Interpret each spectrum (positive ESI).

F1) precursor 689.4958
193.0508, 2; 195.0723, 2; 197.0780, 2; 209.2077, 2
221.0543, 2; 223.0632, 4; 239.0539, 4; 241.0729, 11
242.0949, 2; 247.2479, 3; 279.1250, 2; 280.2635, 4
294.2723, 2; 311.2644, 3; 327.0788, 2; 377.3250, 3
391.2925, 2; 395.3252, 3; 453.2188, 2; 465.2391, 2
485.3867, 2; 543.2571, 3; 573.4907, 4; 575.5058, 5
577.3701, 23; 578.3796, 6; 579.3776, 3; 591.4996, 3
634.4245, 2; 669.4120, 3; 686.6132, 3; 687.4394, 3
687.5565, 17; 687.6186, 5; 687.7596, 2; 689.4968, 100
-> Unknown. Retention 11.1 min.

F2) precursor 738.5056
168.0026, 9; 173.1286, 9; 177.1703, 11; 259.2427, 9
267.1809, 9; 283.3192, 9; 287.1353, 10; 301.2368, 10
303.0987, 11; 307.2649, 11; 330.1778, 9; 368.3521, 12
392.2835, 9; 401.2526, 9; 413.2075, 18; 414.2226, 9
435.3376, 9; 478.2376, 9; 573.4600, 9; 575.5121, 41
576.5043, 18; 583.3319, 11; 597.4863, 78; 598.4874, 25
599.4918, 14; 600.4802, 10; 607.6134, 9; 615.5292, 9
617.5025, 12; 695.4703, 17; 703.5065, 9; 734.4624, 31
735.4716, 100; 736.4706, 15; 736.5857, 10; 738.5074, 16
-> Level 3: PE 36:5 | C41H72NO8P | [M+H]+. Sum composition; the individual chains are not resolved. Retention 11.6 min.
Peak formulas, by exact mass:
259.2427: C19H31+
301.2368: C17H33O4+
303.0987: C13H20O6P+
368.3521: C23H46NO2+
413.2075: C21H34O6P+
597.4863: C39H65O4+
617.5025: C39H70O3P+
738.5074: C41H73NO8P+ (precursor)

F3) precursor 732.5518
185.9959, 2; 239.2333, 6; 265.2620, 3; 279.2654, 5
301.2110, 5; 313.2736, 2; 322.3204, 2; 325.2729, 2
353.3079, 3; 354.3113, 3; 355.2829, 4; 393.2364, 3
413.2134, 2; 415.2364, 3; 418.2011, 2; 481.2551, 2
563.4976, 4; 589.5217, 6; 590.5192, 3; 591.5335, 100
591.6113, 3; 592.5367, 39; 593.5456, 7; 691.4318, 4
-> Fragments are those of a phosphatidylethanolamine. Mass fits PE 35:1, C40H78NO8P, as [M+H]+. Only the total of carbons and double bonds is known. Retention 12.1 min.
Peak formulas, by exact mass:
355.2829: C21H39O4+
591.5335: C38H71O4+

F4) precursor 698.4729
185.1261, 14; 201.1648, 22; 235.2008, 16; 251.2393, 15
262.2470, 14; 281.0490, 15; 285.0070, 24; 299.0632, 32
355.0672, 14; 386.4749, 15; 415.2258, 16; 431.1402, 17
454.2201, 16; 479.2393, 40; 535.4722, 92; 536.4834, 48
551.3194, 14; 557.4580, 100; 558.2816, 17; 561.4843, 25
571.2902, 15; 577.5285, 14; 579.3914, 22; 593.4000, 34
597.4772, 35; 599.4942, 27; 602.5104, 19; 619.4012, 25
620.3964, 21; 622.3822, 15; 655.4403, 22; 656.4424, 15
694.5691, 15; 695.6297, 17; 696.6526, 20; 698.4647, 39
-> Level 3: PE 33:4 | C38H68NO8P | [M+H]+. Retention 11.4 min.
Peak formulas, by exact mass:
415.2258: C21H36O6P+
535.4722: C34H63O4+
536.4834: C37H62NO+
557.4580: C36H61O4+
593.4000: C37H56NO3P+•
597.4772: C38H63NO4+•
619.4012: C35H58NO6P+•
656.4424: C36H65O8P+•

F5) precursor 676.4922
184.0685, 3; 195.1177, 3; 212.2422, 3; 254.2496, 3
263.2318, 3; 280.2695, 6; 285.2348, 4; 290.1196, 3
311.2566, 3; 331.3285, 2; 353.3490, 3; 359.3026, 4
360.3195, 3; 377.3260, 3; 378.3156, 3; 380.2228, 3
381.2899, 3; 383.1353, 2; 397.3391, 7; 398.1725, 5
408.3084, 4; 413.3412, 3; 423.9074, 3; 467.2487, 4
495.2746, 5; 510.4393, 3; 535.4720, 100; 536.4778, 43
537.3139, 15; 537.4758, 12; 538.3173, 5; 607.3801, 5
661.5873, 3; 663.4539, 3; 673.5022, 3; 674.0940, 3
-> PE 31:1, C36H70NO8P, [M+H]+; phosphatidylethanolamine by its class-specific fragments. Sum composition; the individual chains are not resolved. Retention 12.1 min.
Peak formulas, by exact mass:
535.4720: C34H63O4+

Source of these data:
Sample origin: Trachymyrmex septentrionalis fungus garden
Mass spectrometer: maXis
Material: fungus garden
Extract: dichloromethane/methanol
Method: C18 reversed phase, ESI, maXis Q-TOF
Study: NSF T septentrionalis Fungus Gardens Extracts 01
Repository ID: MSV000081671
